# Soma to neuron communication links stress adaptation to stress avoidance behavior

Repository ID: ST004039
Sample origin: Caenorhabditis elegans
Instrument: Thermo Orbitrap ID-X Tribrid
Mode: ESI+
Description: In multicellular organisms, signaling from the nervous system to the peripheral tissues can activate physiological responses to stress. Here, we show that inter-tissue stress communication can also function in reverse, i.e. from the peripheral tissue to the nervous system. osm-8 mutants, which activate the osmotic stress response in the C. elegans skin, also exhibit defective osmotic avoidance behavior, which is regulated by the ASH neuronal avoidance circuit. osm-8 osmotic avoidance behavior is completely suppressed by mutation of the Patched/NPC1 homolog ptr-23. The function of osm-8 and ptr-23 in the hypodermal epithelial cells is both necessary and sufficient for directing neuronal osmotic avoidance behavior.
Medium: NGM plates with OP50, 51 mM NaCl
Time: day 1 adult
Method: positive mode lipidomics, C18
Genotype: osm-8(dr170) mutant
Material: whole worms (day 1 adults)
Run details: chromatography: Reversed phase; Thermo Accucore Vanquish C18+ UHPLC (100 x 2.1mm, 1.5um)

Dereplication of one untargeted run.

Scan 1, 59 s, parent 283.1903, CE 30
57.8968  605;
83.0488  566 (C5H7O+);
101.0944  495;
109.1011  919 (C8H13+);
111.0806  950 (C7H11O+);
113.0600  641 (C6H9O2+);
122.1083  546;
123.0797  820 (C8H11O+);
123.1171  999 (C9H15+);
151.1119  623 (C10H15O+);
169.1226  869 (C10H17O2+);
265.1810  652
Which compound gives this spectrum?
Ion formula C16H27O4+; adduct and structure open. Estimated probability 0.97.

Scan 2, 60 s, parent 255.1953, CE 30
57.0699  651 (C4H9+);
69.0699  681 (C5H9+);
73.0760  694;
95.0857  637 (C7H11+);
107.0855  461 (C8H11+);
109.1014  956 (C8H13+);
111.0802  673 (C7H11O+);
111.1171  330 (C8H15+);
113.0958  680 (C7H13O+);
123.1168  827 (C9H15+);
125.0958  400 (C8H13O+);
127.1116  325 (C8H15O+);
135.1166  416 (C10H15+);
137.1319  390 (C10H17+);
143.0941  336;
143.1069  733 (C8H15O2+);
149.1328  999 (C11H17+);
151.1465  344;
153.1278  614 (C10H17O+);
167.1434  490 (C11H19O+);
171.1015  580 (C9H15O3+);
171.1380  947 (C10H19O2+)
Annotation?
Ion formula C15H27O3+; adduct and structure open. Estimated probability 0.99.

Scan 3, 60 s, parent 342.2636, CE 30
57.0698  12 (C4H9+);
65.0897  9;
69.0696  30 (C5H9+);
83.0855  17 (C6H11+);
85.0283  13 (C4H5O2+);
88.1120  30 (C5H14N+);
97.1012  13 (C7H13+);
111.1168  29 (C8H15+);
123.1173  9 (C9H15+);
125.1325  11 (C9H17+);
159.0653  42 (C7H11O4+);
176.0907  43 (C7H14NO4+);
181.8699  9;
210.2210  51 (C14H28N+);
342.2635  999 (C19H36NO4+ (precursor))
What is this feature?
Ion formula C19H36NO4+; adduct and structure open. Estimated probability 0.97.

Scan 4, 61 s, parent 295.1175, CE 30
57.0699  25;
133.0646  130 (C9H9O+);
149.0231  999 (C8H5O3+)
Best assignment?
Best ion formula, uncertain: C15H19O6+. Estimated probability 0.83.

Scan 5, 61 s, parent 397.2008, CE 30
111.0437  21;
119.0853  999 (C9H11+);
133.0648  25
What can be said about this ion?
Ion formula C24H29O5+; adduct and structure open. Estimated probability 0.96.

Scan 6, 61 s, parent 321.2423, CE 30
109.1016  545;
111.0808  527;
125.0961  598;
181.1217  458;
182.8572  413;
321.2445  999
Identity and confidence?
Unassigned.

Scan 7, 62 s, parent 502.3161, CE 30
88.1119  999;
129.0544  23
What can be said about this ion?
Formula only (level 4): ion C29H44NO6+; adduct uncertain.

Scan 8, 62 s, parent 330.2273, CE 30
69.0697  308 (C5H9+);
83.0857  130 (C6H11+);
85.0283  118 (C4H5O2+);
88.0755  886 (C4H10NO+);
113.0592  89 (C6H9O2+);
125.1325  142 (C9H17+);
145.0502  103 (C6H9O4+);
188.0920  282 (C8H14NO4+);
192.2287  95;
206.1018  999 (C8H16NO5+);
330.2264  980 (C17H32NO5+ (precursor))
What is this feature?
Ion formula C17H32NO5+; adduct and structure open. Estimated probability 0.95.

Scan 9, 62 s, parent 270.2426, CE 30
83.0497  161 (C5H7O+);
108.9904  97;
194.1905  479 (C13H24N+);
252.2004  204;
252.2327  423 (C16H30NO+);
270.2427  999 (C16H32NO2+ (precursor))
What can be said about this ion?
Ion formula C16H32NO2+; adduct and structure open. Estimated probability 0.98.

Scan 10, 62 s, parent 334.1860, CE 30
97.0647  999 (C6H9O+);
101.0594  598 (C5H9O2+);
113.0597  529 (C6H9O2+);
115.0756  313 (C6H11O2+)
Which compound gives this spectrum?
Ion formula C15H28NO7+; adduct and structure open. Estimated probability 0.94.

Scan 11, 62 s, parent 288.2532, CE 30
83.0491  383 (C5H7O+);
88.0757  347;
106.0865  999;
118.1229  693;
153.1277  715 (C10H17O+);
227.1999  245 (C14H27O2+);
235.8324  229
What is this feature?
Ion formula C16H34NO3+; adduct and structure open. Estimated probability 0.93.

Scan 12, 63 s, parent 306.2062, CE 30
56.0120  233 (C2H2NO+);
59.0490  291 (C3H7O+);
111.0793  234 (C7H11O+);
113.0599  334 (C6H9O2+);
149.0597  353 (C9H9O2+);
206.1177  716 (C12H16NO2+);
306.2068  999 (C18H28NO3+ (precursor))
What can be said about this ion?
Ion formula C18H28NO3+; adduct and structure open. Estimated probability 0.97.

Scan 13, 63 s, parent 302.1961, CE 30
97.0650  739 (C6H9O+);
113.0965  999 (C7H13O+);
171.1277  548;
181.1595  520
Which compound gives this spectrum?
Ion formula C15H28NO5+; adduct and structure open. Estimated probability 0.95.

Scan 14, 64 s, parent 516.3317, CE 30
102.1275  999 (C6H16N+)
Annotation?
Precursor ion composition C30H46NO6+; no structure assigned.

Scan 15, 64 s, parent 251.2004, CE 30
70.0193  659;
81.0698  613 (C6H9+);
107.0860  814 (C8H11+);
123.0803  999 (C8H11O+);
149.1337  699;
151.1120  857 (C10H15O+);
251.2016  970 (C16H27O2+ (precursor))
Identity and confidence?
Ion formula C16H27O2+; adduct and structure open. Estimated probability 0.90.
Structure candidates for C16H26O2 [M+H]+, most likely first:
CC1=CC(C)C2(COC3(CCCC3)OC2)C(C)C1 13%
C=C(C)C1CC=C(C)C2(C1)OCC(C)(C)C(C)O2 11%
CC1=CC(C)C(C)(C2OC(C)CC(C)(C)O2)C=C1 (in silico) 3%
not listed 73%

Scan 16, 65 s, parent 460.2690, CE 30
69.0334  23;
119.0854  999 (C9H11+);
129.0546  40 (C6H9O3+);
135.0803  286 (C9H11O+);
147.0650  33;
281.1382  42 (C15H21O5+);
415.2117  34
Which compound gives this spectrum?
The ion is best explained as C26H38NO6+.

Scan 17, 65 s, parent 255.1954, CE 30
64.8961  226;
74.9902  282;
83.0852  334 (C6H11+);
95.0853  213 (C7H11+);
109.1007  409 (C8H13+);
111.0441  225 (C6H7O2+);
121.1014  221 (C9H13+);
123.1171  496 (C9H15+);
127.1115  999 (C8H15O+);
129.0910  356 (C7H13O2+);
141.1277  664 (C9H17O+);
151.1131  207;
169.1232  419;
191.1811  201;
219.1716  219;
237.1853  441 (C15H25O2+);
255.1954  324 (C15H27O3+ (precursor))
Identity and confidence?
Ion formula C15H27O3+; adduct and structure open. Estimated probability 1.00.

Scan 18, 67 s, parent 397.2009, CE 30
119.0854  999 (C9H11+);
135.0804  21;
199.1117  22
Best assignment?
Ion formula C24H29O5+; adduct and structure open. Estimated probability 0.96.

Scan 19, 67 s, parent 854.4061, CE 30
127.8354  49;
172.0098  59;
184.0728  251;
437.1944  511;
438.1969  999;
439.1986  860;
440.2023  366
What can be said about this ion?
No confident match or formula.

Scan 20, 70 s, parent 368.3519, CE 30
54.9138  68;
62.0600  138 (C2H8NO+);
78.8940  72;
95.0854  82 (C7H11+);
174.8615  74;
214.9724  78;
368.3535  999 (C23H46NO2+ (precursor))
Annotation?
Lipid: NAE 21:1 (C23H45NO2, [M+H]+). Double-bond position and branching are not determined.
